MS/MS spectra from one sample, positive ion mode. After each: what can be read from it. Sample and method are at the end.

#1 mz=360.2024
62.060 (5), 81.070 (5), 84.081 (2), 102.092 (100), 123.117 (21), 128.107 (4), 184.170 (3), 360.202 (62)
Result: Composition C17H30NO7+; not identified further. Confidence 0.97. Observed at 2.8 min.
Peak formulas, by exact mass: 360.202: C17H30NO7+ precursor; 128.107: C7H14NO+; 123.117: C9H15+; 102.092: C5H12NO+; 81.070: C6H9+; 62.060: C2H8NO+

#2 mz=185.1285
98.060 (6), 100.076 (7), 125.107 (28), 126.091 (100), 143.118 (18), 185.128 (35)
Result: Composition C9H17N2O2+; not identified further. Likely class: Pyrrolidines. Confidence 1.00. Observed at 2.7 min.
Peak formulas, by exact mass: 185.128: C9H17N2O2+ precursor; 143.118: C7H15N2O+ loss of C2H2O; 126.091: C7H12NO+ loss of C2H5NO; 125.107: C7H13N2+ loss of C2H4O2; 100.076: C5H10NO+ loss of C4H7NO; 98.060: C5H8NO+ loss of C4H9NO

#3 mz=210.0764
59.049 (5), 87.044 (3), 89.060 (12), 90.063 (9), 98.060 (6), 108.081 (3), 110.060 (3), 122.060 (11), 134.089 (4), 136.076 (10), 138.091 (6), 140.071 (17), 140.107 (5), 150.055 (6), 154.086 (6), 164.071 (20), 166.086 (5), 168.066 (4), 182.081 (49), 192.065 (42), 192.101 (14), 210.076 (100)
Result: Composition C10H12NO4+; not identified further. Confidence 0.99. Observed at 2.8 min.
Peak formulas, by exact mass: 210.076: C10H12NO4+ precursor; 192.065: C10H10NO3+ loss of H2O; 182.081: C9H12NO3+ loss of CO; 168.066: C8H10NO3+ loss of C2H2O; 166.086: C9H12NO2+ loss of CO2; 164.071: C9H10NO2+ loss of CH2O2; 154.086: C8H12NO2+ loss of C2O2; 150.055: C8H8NO2+ loss of C2H4O2; 140.071: C7H10NO2+ loss of C3H2O2; 138.091: C8H12NO+ loss of C2O3; 136.076: C8H10NO+ loss of C2H2O3; 122.060: C7H8NO+ loss of C3H4O3; 110.060: C6H8NO+; 108.081: C7H10N+; 98.060: C5H8NO+; 89.060: C4H9O2+; 87.044: C4H7O2+; 59.049: C3H7O+

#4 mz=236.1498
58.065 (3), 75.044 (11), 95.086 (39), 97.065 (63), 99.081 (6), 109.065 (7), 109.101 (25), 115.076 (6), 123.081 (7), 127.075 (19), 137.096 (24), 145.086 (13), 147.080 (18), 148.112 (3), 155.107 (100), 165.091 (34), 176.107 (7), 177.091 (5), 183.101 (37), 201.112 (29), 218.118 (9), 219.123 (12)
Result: Ion C10H22NO5+, likely [M+NH4]+ of C10H18O5; structure open. Confidence 0.98. Observed at 2.8 min.
Peak formulas, by exact mass: 219.123: C10H19O5+ loss of NH3; 201.112: C10H17O4+ loss of H2O + NH3; 183.101: C10H15O3+ loss of 2 H2O + NH3; 165.091: C10H13O2+ loss of H9NO3; 155.107: C9H15O2+ loss of CH7NO3; 147.080: C10H11O+ loss of H11NO4; 145.086: C7H13O3+ loss of C3H9NO2; 137.096: C9H13O+ loss of CH9NO4; 127.075: C7H11O2+; 123.081: C8H11O+; 115.076: C6H11O2+; 109.101: C8H13+; 109.065: C7H9O+; 99.081: C6H11O+; 97.065: C6H9O+; 95.086: C7H11+; 75.044: C3H7O2+

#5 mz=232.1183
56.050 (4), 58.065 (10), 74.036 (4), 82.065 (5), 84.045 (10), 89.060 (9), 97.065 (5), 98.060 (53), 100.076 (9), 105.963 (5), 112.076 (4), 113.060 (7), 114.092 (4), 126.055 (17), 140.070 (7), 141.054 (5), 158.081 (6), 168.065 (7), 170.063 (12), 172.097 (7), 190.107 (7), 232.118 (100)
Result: Composition C10H18NO5+; not identified further. Confidence 0.99. Observed at 2.7 min.
Peak formulas, by exact mass: 232.118: C10H18NO5+ precursor; 190.107: C8H16NO4+ loss of C2H2O; 172.097: C8H14NO3+ loss of C2H4O2; 168.065: C8H10NO3+ loss of C2H8O2; 158.081: C7H12NO3+ loss of C3H6O2; 141.054: C7H9O3+ loss of C3H9NO2; 140.070: C7H10NO2+ loss of C3H8O3; 126.055: C6H8NO2+; 114.092: C6H12NO+; 113.060: C6H9O2+; 112.076: C6H10NO+; 100.076: C5H10NO+; 98.060: C5H8NO+; 97.065: C6H9O+; 89.060: C4H9O2+; 84.045: C4H6NO+; 82.065: C5H8N+; 58.065: C3H8N+; 56.050: C3H6N+

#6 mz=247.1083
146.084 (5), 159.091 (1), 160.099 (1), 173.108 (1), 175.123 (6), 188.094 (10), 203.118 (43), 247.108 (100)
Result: Ion C13H15N2O3+, likely [M+H]+ of C13H14N2O3; structure open. Confidence 0.97. Observed at 2.6 min.
Peak formulas, by exact mass: 247.108: C13H15N2O3+ precursor; 203.118: C12H15N2O+ loss of CO2; 188.094: C11H12N2O+•; 175.123: C11H15N2+ loss of C2O3; 146.084: C9H10N2+•
Candidates for C13H14N2O3 [M+H]+, with the chance of each: CCC1(O)C(=O)OCc2cn3cc(C)nc3cc21 (in silico), p=19%; other, p=81%

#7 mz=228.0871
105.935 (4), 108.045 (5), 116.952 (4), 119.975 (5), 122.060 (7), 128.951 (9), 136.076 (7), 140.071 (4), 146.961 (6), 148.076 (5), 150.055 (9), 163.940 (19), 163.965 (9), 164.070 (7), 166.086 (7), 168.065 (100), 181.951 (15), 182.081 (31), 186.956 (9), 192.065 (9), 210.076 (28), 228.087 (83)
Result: Ion C10H14NO5+, likely [M+H]+ of C10H13NO5; structure open. Confidence 0.91. Observed at 2.8 min.
Peak formulas, by exact mass: 228.087: C10H14NO5+ precursor; 210.076: C10H12NO4+ loss of H2O; 192.065: C10H10NO3+ loss of 2 H2O; 182.081: C9H12NO3+ loss of CH2O2; 168.065: C8H10NO3+ loss of C2H4O2; 166.086: C9H12NO2+ loss of CH2O3; 164.070: C9H10NO2+ loss of CH2O2 + H2O; 150.055: C8H8NO2+ loss of C2H6O3; 148.076: C9H10NO+ loss of CH4O4; 136.076: C8H10NO+ loss of C2H4O4; 122.060: C7H8NO+; 108.045: C6H6NO+
Candidates for C10H13NO5 [M+H]+, with the chance of each: O=C(O)CCc1c[nH]c(CO)c1CC(=O)O, p=7%; 2-[(3-oxocyclohexen-1-yl)amino]butanedioic acid, O=C(O)CC(NC1=CC(=O)CCC1)C(=O)O, p=4%; other, p=89%

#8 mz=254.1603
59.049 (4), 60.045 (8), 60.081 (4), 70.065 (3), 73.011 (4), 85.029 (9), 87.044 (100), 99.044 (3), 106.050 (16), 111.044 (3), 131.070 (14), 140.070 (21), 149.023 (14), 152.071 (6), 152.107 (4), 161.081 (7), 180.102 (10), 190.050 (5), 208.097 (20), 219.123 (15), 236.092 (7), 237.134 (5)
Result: Composition C10H24NO6+; not identified further. Confidence 0.99. Observed at 2.6 min.
Peak formulas, by exact mass: 237.134: C10H21O6+ loss of NH3; 219.123: C10H19O5+ loss of H2O + NH3; 161.081: C7H13O4+ loss of C3H11NO2; 152.071: C8H10NO2+; 131.070: C6H11O3+; 87.044: C4H7O2+; 85.029: C4H5O2+; 59.049: C3H7O+

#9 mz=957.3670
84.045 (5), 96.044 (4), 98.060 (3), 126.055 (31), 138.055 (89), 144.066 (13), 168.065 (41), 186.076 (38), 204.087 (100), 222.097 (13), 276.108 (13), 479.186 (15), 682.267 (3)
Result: Composition C38H61N4O24+; not identified further. Likely class: Organooxygen compounds. Confidence 0.90. Observed at 2.6 min.
Peak formulas, by exact mass: 276.108: C11H18NO7+; 222.097: C8H16NO6+; 204.087: C8H14NO5+; 186.076: C8H12NO4+; 168.065: C8H10NO3+; 144.066: C6H10NO3+; 138.055: C7H8NO2+; 126.055: C6H8NO2+; 84.045: C4H6NO+
Candidates, with the chance of each: CC(=O)NC1C(OC2C(CO)OC(OC3C(CO)OC(OC4C5COC(O5)C(NC(C)=O)C4OC(C)C(=O)O)C(NC(C)=O)C3O)C(NC(C)=O)C2OC(C)C(=O)O)OC(CO)C(O)C1O as [M+H]+, p=27%; opyranose, CC(=O)NC1C(OC2C(CO)OC(OC3C(CO)OC(OC4C(CO)OC(O)C(NC(C)=O)C4OC(C)C(=O)O)C(NC(C)=O)C3O)C(NC(C)=O)C2OC(C)C(=O)O)OC(CO)C(O)C1O as [M+H-H2O]+, p=11%; CC(=O)NC1C(O)OC(CO)C(OC2OC(CO)C(OC3OC(CO)C(OC4OC(CO)C(O)C(OC(C)C(=O)O)C4NC(C)=O)C(O)C3NC(C)=O)C(OC(C)C(=O)O)C2NC(C)=O)C1O as [M+H-H2O]+, p=8%; other, p=54%

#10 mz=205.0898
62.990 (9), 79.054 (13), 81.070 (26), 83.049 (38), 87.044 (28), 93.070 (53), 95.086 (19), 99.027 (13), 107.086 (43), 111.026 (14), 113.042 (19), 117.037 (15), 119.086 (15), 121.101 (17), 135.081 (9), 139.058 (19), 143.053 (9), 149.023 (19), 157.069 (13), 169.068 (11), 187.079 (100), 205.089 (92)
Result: Composition C9H17O3S+; not identified further. Confidence 0.99. Observed at 2.9 min.
Peak formulas, by exact mass: 205.089: C9H17O3S+ precursor; 187.079: C9H15O2S+ loss of H2O; 169.068: C9H13OS+ loss of 2 H2O; 157.069: C8H13OS+ loss of CH4O2; 143.053: C7H11OS+ loss of C2H6O2; 139.058: C8H11S+ loss of CH6O3; 135.081: C9H11O+ loss of H6O2S; 121.101: C9H13+ loss of H4O3S; 119.086: C9H11+ loss of H6O3S; 117.037: C5H9OS+ loss of C4H8O2; 113.042: C6H9S+ loss of C3H8O3; 111.026: C6H7S+ loss of C3H10O3; 107.086: C8H11+ loss of CH6O3S; 99.027: C5H7S+; 95.086: C7H11+; 93.070: C7H9+; 87.044: C4H7O2+; 83.049: C5H7O+; 81.070: C6H9+; 79.054: C6H7+; 62.990: CH3OS+

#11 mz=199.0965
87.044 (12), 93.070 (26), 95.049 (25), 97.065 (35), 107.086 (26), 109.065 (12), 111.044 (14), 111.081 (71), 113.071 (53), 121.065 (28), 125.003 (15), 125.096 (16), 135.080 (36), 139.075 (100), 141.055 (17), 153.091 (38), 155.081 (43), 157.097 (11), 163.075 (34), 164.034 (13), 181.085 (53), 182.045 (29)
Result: Composition C10H15O4+; not identified further. Confidence 1.00. Observed at 2.7 min.
Peak formulas, by exact mass: 181.085: C10H13O3+ loss of H2O; 163.075: C10H11O2+ loss of 2 H2O; 153.091: C9H13O2+ loss of CH2O2; 141.055: C7H9O3+ loss of C3H6O; 139.075: C8H11O2+ loss of C2H4O2; 135.080: C9H11O+ loss of CH2O2 + H2O; 125.096: C8H13O+ loss of C2H2O3; 121.065: C8H9O+ loss of C2H6O3; 111.081: C7H11O+ loss of C3H4O3; 111.044: C6H7O2+ loss of C4H8O2; 109.065: C7H9O+ loss of C3H6O3; 107.086: C8H11+ loss of C2H4O4; 97.065: C6H9O+; 95.049: C6H7O+; 93.070: C7H9+; 87.044: C4H7O2+

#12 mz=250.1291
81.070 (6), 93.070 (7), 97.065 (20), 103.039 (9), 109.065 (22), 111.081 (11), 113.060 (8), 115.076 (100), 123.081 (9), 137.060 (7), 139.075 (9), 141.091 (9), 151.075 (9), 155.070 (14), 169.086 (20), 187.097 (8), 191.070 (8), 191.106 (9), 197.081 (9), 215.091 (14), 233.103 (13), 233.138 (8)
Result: Composition C10H20NO6+; not identified further. Confidence 1.00. Observed at 2.9 min.
Peak formulas, by exact mass: 233.103: C10H17O6+ loss of NH3; 215.091: C10H15O5+ loss of H2O + NH3; 197.081: C10H13O4+ loss of 2 H2O + NH3; 187.097: C9H15O4+ loss of CH5NO2; 169.086: C9H13O3+ loss of CH7NO3; 155.070: C8H11O3+ loss of C2H9NO3; 151.075: C9H11O2+ loss of CH9NO4; 141.091: C8H13O2+; 139.075: C8H11O2+; 137.060: C8H9O2+; 123.081: C8H11O+; 115.076: C6H11O2+; 113.060: C6H9O2+; 111.081: C7H11O+; 109.065: C7H9O+; 103.039: C4H7O3+; 97.065: C6H9O+; 93.070: C7H9+; 81.070: C6H9+

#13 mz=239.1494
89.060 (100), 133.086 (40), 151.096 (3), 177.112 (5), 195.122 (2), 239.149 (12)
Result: Composition C10H23O6+; not identified further. Likely class: Organooxygen compounds. Possibly formed in the source. Confidence 1.00. Observed at 2.7 min.
Peak formulas, by exact mass: 239.149: C10H23O6+ precursor; 177.112: C8H17O4+ loss of C2H6O2; 133.086: C6H13O3+; 89.060: C4H9O2+

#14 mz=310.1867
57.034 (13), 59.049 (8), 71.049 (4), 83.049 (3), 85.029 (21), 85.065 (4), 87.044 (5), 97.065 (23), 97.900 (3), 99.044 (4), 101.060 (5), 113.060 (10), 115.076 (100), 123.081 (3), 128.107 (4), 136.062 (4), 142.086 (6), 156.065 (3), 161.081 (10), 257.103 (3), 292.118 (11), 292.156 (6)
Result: Ion C13H28NO7+, likely [M+NH4]+ of C13H24O7; structure open. Confidence 0.94. Observed at 2.7 min.
Peak formulas, by exact mass: 161.081: C7H13O4+; 115.076: C6H11O2+; 113.060: C6H9O2+; 101.060: C5H9O2+; 99.044: C5H7O2+; 97.065: C6H9O+; 87.044: C4H7O2+; 85.029: C4H5O2+; 59.049: C3H7O+; 57.034: C3H5O+
Candidates for C13H24O7 [M+NH4]+, with the chance of each: COC1CC(OC2C(O)CC(O)OC2C)OC(C)C1O, p=8%; COC1C(O)C(C)OC(OC2CCC(O)C(C)O2)C1O (in silico), p=6%; COC1OC(C)C(O)C(OC2CCC(O)C(C)O2)C1O, p=5%; COC1C(O)OC(C)C(O)C1OC1CCC(O)C(C)O1 (in silico), p=3%; other, p=78%

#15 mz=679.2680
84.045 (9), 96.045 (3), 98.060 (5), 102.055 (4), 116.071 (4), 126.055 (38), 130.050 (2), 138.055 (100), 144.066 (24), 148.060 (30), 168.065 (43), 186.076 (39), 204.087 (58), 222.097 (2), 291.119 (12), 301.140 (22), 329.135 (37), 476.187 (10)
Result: Neutral formula C27H42N4O16 ([M+H]+); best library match (NAG)(anNAM)-Ae, SMILES CC(=O)NC1C(OC2C3COC(O3)C(NC(C)=O)C2OC(C)C(=O)NC(C)C(=O)NC(CCC(=O)O)C(=O)O)OC(CO)C(O)C1O. Class: Carboxylic acids and derivatives. Observed at 2.7 min.
Peak formulas, by exact mass: 329.135: C14H21N2O7+; 301.140: C13H21N2O6+; 291.119: C11H19N2O7+ (*OC(C)C(=O)NC(C)C(=O)NC(CCC(=O)O)C(=O)O); 204.087: C8H14NO5+ HexNAc oxonium; 186.076: C8H12NO4+; 168.065: C8H10NO3+; 148.060: C5H10NO4+ (*NC(CCC(=O)O)C(=O)O); 144.066: C6H10NO3+; 138.055: C7H8NO2+; 130.050: C5H8NO3+; 126.055: C6H8NO2+; 116.071: C5H10NO2+; 102.055: C4H8NO2+; 98.060: C5H8NO+; 96.045: C5H6NO+; 84.045: C4H6NO+

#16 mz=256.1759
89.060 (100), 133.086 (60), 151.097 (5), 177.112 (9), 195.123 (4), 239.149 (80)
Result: pentaethylene glycol, OCCOCCOCCOCCOCCO; C10H22O6, [M+NH4]+. No standard was run. Likely class: Organooxygen compounds. Confidence 0.91. Observed at 2.7 min.
Peak formulas, by exact mass: 239.149: C10H23O6+ loss of NH3; 177.112: C8H17O4+ (*CCOCCOCCOCCO); 151.097: C6H15O4+ (*OCCOCCOCCO); 133.086: C6H13O3+ (*CCOCCOCCO); 89.060: C4H9O2+ (*CCOCCO)
Candidates for C10H22O6 [M+NH4]+, with the chance of each: pentaethylene glycol, OCCOCCOCCOCCOCCO, p=91%; other, p=9%

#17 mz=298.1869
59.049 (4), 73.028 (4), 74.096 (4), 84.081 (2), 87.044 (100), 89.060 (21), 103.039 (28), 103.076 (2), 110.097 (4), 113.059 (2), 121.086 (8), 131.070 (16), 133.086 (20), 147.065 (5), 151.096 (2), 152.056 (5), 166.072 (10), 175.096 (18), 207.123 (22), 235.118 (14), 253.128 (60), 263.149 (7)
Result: Ion C12H28NO7+, likely [M+NH4]+ of C12H24O7; structure open. Likely class: Carboxylic acids and derivatives. Confidence 0.93. Observed at 2.8 min.
Peak formulas, by exact mass: 263.149: C12H23O6+ loss of H2O + NH3; 253.128: C10H21O7+ loss of C2H7N; 235.118: C10H19O6+ loss of C2H9NO; 207.123: C9H19O5+ loss of C3H9NO2; 147.065: C6H11O4+; 133.086: C6H13O3+; 131.070: C6H11O3+; 121.086: C5H13O3+; 103.039: C4H7O3+; 89.060: C4H9O2+; 87.044: C4H7O2+
Candidates for C12H24O7 [M+NH4]+, with the chance of each: CCOC(=O)COCCOCCOCCOCCO, p=48%; other, p=52%

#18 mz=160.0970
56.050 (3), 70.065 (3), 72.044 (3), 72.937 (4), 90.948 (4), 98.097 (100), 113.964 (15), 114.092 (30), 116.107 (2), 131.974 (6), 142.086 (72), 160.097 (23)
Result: Ion C7H14NO3+, likely [M+H]+ of C7H13NO3; structure open. Confidence 0.91. Observed at 2.7 min.
Peak formulas, by exact mass: 160.097: C7H14NO3+ precursor; 142.086: C7H12NO2+ loss of H2O; 114.092: C6H12NO+ loss of CH2O2; 98.097: C6H12N+ loss of CH2O3
Candidates for C7H13NO3 [M+H]+, with the chance of each: 7-amino-3-oxoheptanoic acid, NCCCCC(=O)CC(=O)O, p=10%; other, p=90%

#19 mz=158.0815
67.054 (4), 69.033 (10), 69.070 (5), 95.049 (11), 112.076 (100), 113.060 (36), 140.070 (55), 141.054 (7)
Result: Composition C7H12NO3+; not identified further. Confidence 1.00. Observed at 2.8 min.
Peak formulas, by exact mass: 141.054: C7H9O3+ loss of NH3; 140.070: C7H10NO2+ loss of H2O; 113.060: C6H9O2+ loss of CH3NO; 112.076: C6H10NO+ loss of CH2O2; 95.049: C6H7O+ loss of CH5NO2; 69.070: C5H9+ loss of C2H3NO3; 69.033: C4H5O+ loss of C3H7NO2; 67.054: C5H7+ loss of C2H5NO3

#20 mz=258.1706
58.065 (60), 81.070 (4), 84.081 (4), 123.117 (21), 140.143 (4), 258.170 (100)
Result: Composition C13H24NO4+; not identified further. Confidence 1.00. Observed at 2.6 min.
Peak formulas, by exact mass: 258.170: C13H24NO4+ precursor; 140.143: C9H18N+; 123.117: C9H15+; 84.081: C5H10N+; 81.070: C6H9+; 58.065: C3H8N+

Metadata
Species named by the depositors: Cyanobacteria
MS platform: Q Exactive
Study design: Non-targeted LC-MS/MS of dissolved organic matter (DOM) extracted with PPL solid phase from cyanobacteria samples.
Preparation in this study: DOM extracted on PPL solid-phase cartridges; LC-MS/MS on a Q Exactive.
Extract: PPL solid phase extraction
Material: dissolved organic matter PPL extract
Study: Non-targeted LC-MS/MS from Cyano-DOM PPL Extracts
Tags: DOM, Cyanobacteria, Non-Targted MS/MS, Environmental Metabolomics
